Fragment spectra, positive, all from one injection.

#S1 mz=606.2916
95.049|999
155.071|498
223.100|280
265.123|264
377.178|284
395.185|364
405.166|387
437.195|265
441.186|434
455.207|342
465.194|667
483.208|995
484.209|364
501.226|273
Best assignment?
Fragment formulas: 155.071 C8H11O3+, 95.049 C6H7O+. Ion formula C31H44NO11+; adduct and structure open. Confidence 0.99. Elutes at 3.4 min.

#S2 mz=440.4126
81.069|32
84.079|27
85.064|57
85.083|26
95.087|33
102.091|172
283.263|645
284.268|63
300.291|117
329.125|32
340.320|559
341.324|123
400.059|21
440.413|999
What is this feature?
Main product ions: 340.320 C21H42NO2+, 300.291 C18H38NO2+, 283.263 C18H35O2+, 102.091 C5H12NO+, 95.087 C7H11+, 85.064 C5H9O+. Likely formula C27H53NO3 ([M+H]+, ion C27H54NO3+). Confidence 0.93. Elutes at 4.1 min.
Chance of each structure for C27H53NO3 [M+H]+: CCCCCCCCCCCCCCCC(=O)OCCN1C(C)(C)CC(O)CC1(C)C (in silico) 0.20; something else 0.80

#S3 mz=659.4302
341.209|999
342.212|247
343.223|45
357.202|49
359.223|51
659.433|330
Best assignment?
Ion formula C40H60NaO6+; adduct and structure open. Confidence 0.98. Elutes at 5.0 min.

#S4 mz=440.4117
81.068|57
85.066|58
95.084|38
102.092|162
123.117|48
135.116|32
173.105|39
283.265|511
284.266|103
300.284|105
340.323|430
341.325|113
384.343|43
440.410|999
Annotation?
Assigned ions: 340.323 C21H42NO2+, 283.265 C18H35O2+, 102.092 C5H12NO+. Likely formula C27H53NO3 ([M+H]+, ion C27H54NO3+). Confidence 0.91. Elutes at 4.1 min.
Chance of each structure for C27H53NO3 [M+H]+: CCCCCCCCCCCCCCCC(=O)OCCN1C(C)(C)CC(O)CC1(C)C (in silico) 0.20; something else 0.80

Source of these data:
Acquired on: Maxis II HD Bruker q-TOF
Run type: standard
Study: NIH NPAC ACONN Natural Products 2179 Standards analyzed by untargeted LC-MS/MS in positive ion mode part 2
